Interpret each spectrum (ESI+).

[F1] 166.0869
166.0876 : 1.00 (C9H12NO2+ precursor)
120.0798 : 0.48 (C8H10N+ (loss of CH2O2))
121.0834 : 0.10
149.0642 : 0.08
125.9836 : 0.06
84.9732 : 0.02
Result: C9H12NO2+; most likely C9H11NO2 as [M+H]+. No structure assigned. RT 0.8 min.
Candidates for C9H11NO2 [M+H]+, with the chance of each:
0.36 Phenylalanine, NC(Cc1ccccc1)C(=O)O
0.03 4,5-bis(ethenyl)-2,3-dihydro-1H-pyrrole-2-carboxylic acid, C=CC1=C(C=C)NC(C(=O)O)C1
0.61 none of these

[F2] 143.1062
143.1057 : 1.00 (C8H15O2+ precursor)
125.0954 : 0.24 (C8H13O+ (loss of H2O))
126.0957 : 0.17
97.1019 : 0.14 (C7H13+ (loss of CH2O2))
107.0811 : 0.11
104.0023 : 0.09
Result: C8H15O2+; most likely C8H14O2 as [M+H]+. No structure assigned. RT 1.8 min.
Candidates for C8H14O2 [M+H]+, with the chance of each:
0.28 CCCC1CCCC(=O)O1
0.72 none of these

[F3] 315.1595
107.0480 : 1.00 (C7H7O+)
133.0652 : 0.73 (C9H9O+ (loss of C10H14O3))
191.1045 : 0.25
149.0601 : 0.25 (C9H9O2+ (loss of C10H14O2))
297.1479 : 0.25 (C19H21O3+ (loss of H2O))
177.0919 : 0.20 (C11H13O2+ (loss of C8H10O2))
134.0668 : 0.16
108.0498 : 0.10
106.0710 : 0.09
255.1028 : 0.09 (C16H15O3+ (loss of C3H8O))
258.0802 : 0.09
151.0640 : 0.08
278.1867 : 0.08
298.1721 : 0.08
241.0252 : 0.07
298.1578 : 0.07
313.1322 : 0.07
299.1382 : 0.07
Result: The ion is C19H23O4+. May be an in-source fragment. RT 3.4 min.

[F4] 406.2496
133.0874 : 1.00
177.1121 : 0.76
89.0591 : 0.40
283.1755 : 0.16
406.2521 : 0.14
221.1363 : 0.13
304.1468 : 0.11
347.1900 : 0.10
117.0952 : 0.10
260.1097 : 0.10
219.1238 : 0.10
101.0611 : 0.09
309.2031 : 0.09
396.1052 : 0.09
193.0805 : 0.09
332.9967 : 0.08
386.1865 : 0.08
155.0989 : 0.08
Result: No confident match or formula. RT 3.4 min.

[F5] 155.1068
155.1056 : 1.00 (C9H15O2+ precursor)
95.0847 : 0.40 (C7H11+ (loss of C2H4O2))
137.0944 : 0.15
85.0290 : 0.13 (C4H5O2+ (loss of C5H10))
91.0540 : 0.11 (C7H7+ (loss of C2H8O2))
113.0571 : 0.11
99.0462 : 0.10
109.1038 : 0.05
Result: C9H15O2+; most likely C9H14O2 as [M+H]+. No structure assigned. RT 3.7 min.

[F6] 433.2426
227.1291 : 1.00 (C12H19O4+)
415.2307 : 0.91 (C21H35O8+ (loss of H2O))
245.1379 : 0.71 (C12H21O5+ (loss of C9H16O4))
397.2222 : 0.33 (C21H33O7+ (loss of 2 H2O))
189.1129 : 0.28 (C9H17O4+)
125.0949 : 0.20 (C8H13O+)
246.1428 : 0.20
228.1420 : 0.16
132.1039 : 0.14
171.0994 : 0.11
416.2435 : 0.10
291.1232 : 0.09
247.1382 : 0.09
254.1456 : 0.08
241.1353 : 0.08
190.0571 : 0.08
306.9850 : 0.08
263.1520 : 0.07
Result: Best ion formula, uncertain: C21H37O9+. RT 4.5 min.

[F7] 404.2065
105.0703 : 1.00 (C8H9+)
387.1823 : 0.64 (C22H27O6+ (loss of NH3))
267.1248 : 0.44 (C17H17NO2+•)
121.0643 : 0.29 (C8H9O+)
388.1788 : 0.15
106.0731 : 0.09
147.0641 : 0.06 (C6H11O4+)
127.0415 : 0.06
101.0581 : 0.04
83.0242 : 0.04
265.1118 : 0.04
281.1023 : 0.04
111.0450 : 0.04
321.0683 : 0.04
129.0491 : 0.04
79.0557 : 0.03
111.0744 : 0.03
165.1226 : 0.03
Result: The ion is C22H30NO6+. RT 4.8 min.

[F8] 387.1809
105.0699 : 1.00 (C8H9+)
121.0656 : 0.18 (C8H9O+)
387.1774 : 0.12 (C22H27O6+ precursor)
106.0742 : 0.06
267.1210 : 0.04 (C14H19O5+ (loss of C8H8O))
147.0652 : 0.04 (C6H11O4+)
111.0463 : 0.02
Result: C22H27O6+; most likely C22H26O6 as [M+H]+. No structure assigned. RT 4.9 min.
Candidates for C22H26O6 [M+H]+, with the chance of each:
0.51 Cc1ccc(C2OC3COC(c4ccc(C)cc4)OC3C(C(O)CO)O2)cc1
0.05 Cc1ccc(C2OCC(C3OC(c4ccc(C)cc4)OC3C(O)CO)O2)cc1
0.04 Cc1ccc(C2OCC(C(O)C(O)C3COC(c4ccc(C)cc4)O3)O2)cc1
0.40 none of these

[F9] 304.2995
304.2997 : 1.00 (C21H38N+ precursor)
212.2382 : 0.17 (C14H30N+ (loss of C7H8))
91.0545 : 0.05 (C7H7+)
230.1964 : 0.03
213.2404 : 0.02
245.1529 : 0.02
302.3022 : 0.01
Result: [M]+ of C21H38N: Benzododecinium, CCCCCCCCCCCC[N+](C)(C)Cc1ccccc1, or an isomer much like it. RT 5.6 min.
Candidates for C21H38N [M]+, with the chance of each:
0.95 Benzododecinium, CCCCCCCCCCCC[N+](C)(C)Cc1ccccc1
0.05 none of these

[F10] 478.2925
337.2721 : 1.00 (C21H37O3+ (loss of C2H8NO4P))
478.2913 : 0.86 (C23H45NO7P+ precursor)
460.2837 : 0.32 (C23H43NO6P+ (loss of H2O))
306.2774 : 0.21 (C20H36NO+ (loss of C3H9O6P))
333.2889 : 0.15
338.2799 : 0.14 (C17H41NO3P+ (loss of C6H4O4))
111.0873 : 0.13
401.2329 : 0.10 (C20H36NO5P+•)
417.2410 : 0.10 (C21H38O6P+ (loss of C2H7NO))
131.0856 : 0.09 (C10H11+)
99.0460 : 0.09
135.1146 : 0.09
231.1416 : 0.09
245.2357 : 0.08
167.0448 : 0.08
309.1663 : 0.08
341.1573 : 0.08
459.3513 : 0.08
Result: lysophosphatidylethanolamine; LPE 18:2; C23H44NO7P; [M+H]+. RT 5.7 min.

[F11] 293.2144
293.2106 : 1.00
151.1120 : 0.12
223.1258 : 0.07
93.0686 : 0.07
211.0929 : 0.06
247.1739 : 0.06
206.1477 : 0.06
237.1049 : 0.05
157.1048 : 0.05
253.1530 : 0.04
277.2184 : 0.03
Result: Unassigned. RT 5.7 min.

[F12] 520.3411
520.3390 : 1.00 (C26H51NO7P+ precursor)
184.0731 : 0.61 (C5H15NO4P+)
104.1059 : 0.19 (C5H14NO+)
185.0756 : 0.06
502.3308 : 0.04 (C26H49NO6P+ (loss of H2O))
503.3324 : 0.03
258.1141 : 0.03 (C15H16NO3+)
517.3596 : 0.02
485.3439 : 0.02
186.0692 : 0.02
145.1157 : 0.02
119.0806 : 0.02
518.3975 : 0.02
202.1641 : 0.02
362.2658 : 0.02
109.0654 : 0.02
337.2809 : 0.02
195.1000 : 0.01
Result: LPC 18:2, C26H50NO7P, [M+H]+; lysophosphatidylcholine by its class-specific fragments. RT 5.8 min.

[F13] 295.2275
277.2162 : 1.00 (C18H29O2+ (loss of H2O))
179.1437 : 0.48 (C12H19O+ (loss of C6H12O2))
278.2234 : 0.09
147.1142 : 0.07
93.0702 : 0.07 (C7H9+)
135.1115 : 0.06
152.1147 : 0.06
121.1011 : 0.06 (C9H13+ (loss of C9H18O3))
95.0836 : 0.06
107.0474 : 0.06
293.2405 : 0.05
91.0528 : 0.05
181.1222 : 0.05 (C11H17O2+ (loss of C7H14O))
291.1438 : 0.05
180.1517 : 0.05
235.1661 : 0.05
119.0816 : 0.04
149.0241 : 0.04
Result: C18H31O3+; most likely C18H30O3 as [M+H]+. No structure assigned. RT 6.1 min.

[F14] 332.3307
332.3312 : 1.00 (C23H42N+ precursor)
240.2699 : 0.12 (C16H34N+ (loss of C7H8))
91.0539 : 0.04 (C7H7+)
241.2712 : 0.02
Result: [M]+ of C23H42N: Benzyl-dimethyl-tetradecylammonium, CCCCCCCCCCCCCC[N+](C)(C)Cc1ccccc1, or an isomer much like it. Class: Benzene and substituted derivatives. RT 6.2 min.
Candidates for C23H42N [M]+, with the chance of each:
0.97 Benzyl-dimethyl-tetradecylammonium, CCCCCCCCCCCCCC[N+](C)(C)Cc1ccccc1
0.03 none of these

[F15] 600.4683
600.4664 : 1.00 (C30H66NO10+ precursor)
583.4387 : 0.26 (C30H63O10+ (loss of NH3))
133.0867 : 0.20 (C6H13O3+)
177.1139 : 0.10 (C11H15NO+•)
283.2612 : 0.10 (C18H35O2+)
584.4480 : 0.09
221.1402 : 0.05 (C13H19NO2+•)
89.0576 : 0.05
585.4509 : 0.04
87.0454 : 0.03
415.2545 : 0.03 (C18H39O10+ (loss of C12H27N))
169.1956 : 0.03 (C12H25+)
178.1158 : 0.02
175.0938 : 0.02
117.0928 : 0.02
257.2443 : 0.02
301.2657 : 0.02
214.2204 : 0.02
Result: The ion is C30H66NO10+. RT 6.6 min.

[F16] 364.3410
347.3130 : 1.00 (C20H43O4+ (loss of NH3))
151.0957 : 0.32 (C6H15O4+)
348.3216 : 0.15
133.0842 : 0.07
127.1450 : 0.07
223.1530 : 0.06
286.2787 : 0.05
281.2839 : 0.05 (C19H37O+ (loss of CH9NO3))
155.1763 : 0.05
89.0570 : 0.04
285.2786 : 0.04 (C18H37O2+ (loss of C2H9NO2))
Result: C20H46NO4+; most likely C20H42O4 as [M+NH4]+. No structure assigned. Class: Organooxygen compounds. RT 7.3 min.
Candidates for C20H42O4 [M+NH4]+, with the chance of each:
0.47 2-[2-(2-tetradecoxyethoxy)ethoxy]ethanol, CCCCCCCCCCCCCCOCCOCCOCCO
0.53 none of these

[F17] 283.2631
265.2505 : 1.00 (C18H33O+ (loss of H2O))
247.2417 : 0.56 (C18H31+ (loss of 2 H2O))
283.2629 : 0.40 (C18H35O2+ precursor)
95.0845 : 0.25 (C7H11+ (loss of C11H24O2))
185.1533 : 0.22 (C11H21O2+ (loss of C7H14))
139.1125 : 0.19 (C9H15O+ (loss of C9H20O))
135.1168 : 0.18 (C10H15+ (loss of C8H20O2))
167.1448 : 0.17
163.1499 : 0.16
181.1590 : 0.15 (C12H21O+ (loss of C6H14O))
157.1217 : 0.15 (C9H17O2+ (loss of C9H18))
248.2490 : 0.15
266.2541 : 0.14
195.1790 : 0.14
213.1860 : 0.14 (C13H25O2+ (loss of C5H10))
199.1716 : 0.12
205.1989 : 0.11
101.0641 : 0.11
Result: The ion is C18H35O2+. RT 7.6 min.

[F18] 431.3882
413.3788 : 1.00 (C29H49O+ (loss of H2O))
414.3734 : 0.29
431.3838 : 0.22 (C29H51O2+ precursor)
395.3673 : 0.16 (C29H47+ (loss of 2 H2O))
115.0805 : 0.15
149.1342 : 0.13
137.1314 : 0.11 (C10H17+)
87.0446 : 0.11 (C4H7O2+)
217.1946 : 0.11 (C16H25+)
288.2311 : 0.11
159.1259 : 0.10
226.1633 : 0.09
241.1911 : 0.09
301.2944 : 0.08
189.1275 : 0.08 (C13H17O+)
415.4045 : 0.08
258.0238 : 0.07
138.0911 : 0.07
Result: The ion is C29H51O2+. RT 7.8 min.

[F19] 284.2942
85.1016 : 1.00 (C6H13+ (loss of C12H25NO))
113.1330 : 0.64 (C8H17+ (loss of C10H21NO))
127.1485 : 0.62 (C9H19+ (loss of C9H19NO))
141.1631 : 0.50 (C10H21+ (loss of C8H17NO))
225.2551 : 0.46
99.1160 : 0.43 (C7H15+ (loss of C11H23NO))
155.1801 : 0.22 (C11H23+ (loss of C7H15NO))
128.1509 : 0.20
169.1957 : 0.13 (C12H25+ (loss of C6H13NO))
156.1765 : 0.13
183.2143 : 0.12
219.1684 : 0.11
100.1183 : 0.11
237.1805 : 0.10
121.0996 : 0.08
226.2704 : 0.07
243.2282 : 0.07
199.1662 : 0.07
Result: The ion is C18H38NO+. RT 7.9 min.

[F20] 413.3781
413.3783 : 1.00 (C29H49O+ precursor)
395.3675 : 0.52 (C29H47+ (loss of H2O))
159.1187 : 0.18
396.3697 : 0.17
177.1270 : 0.16 (C12H17O+)
255.2115 : 0.15 (C19H27+ (loss of C10H22O))
213.1630 : 0.14 (C16H21+)
411.3653 : 0.12
173.1315 : 0.11 (C13H17+)
123.1162 : 0.09 (C9H15+)
163.1149 : 0.08
109.0989 : 0.07
201.1705 : 0.06
397.3250 : 0.06
397.3657 : 0.06
253.1931 : 0.06
227.1799 : 0.05 (C17H23+ (loss of C12H26O))
178.1326 : 0.05
Result: The ion is C29H49O+. RT 8.3 min.

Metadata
Source: Homo sapiens
Acquired on: maXis
Preparation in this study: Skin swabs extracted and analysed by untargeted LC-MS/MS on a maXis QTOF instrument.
Run details: clinical group: healthy; material: skin swab
Project: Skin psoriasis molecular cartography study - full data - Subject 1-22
Tags: Skin, Psoriasis
MassIVE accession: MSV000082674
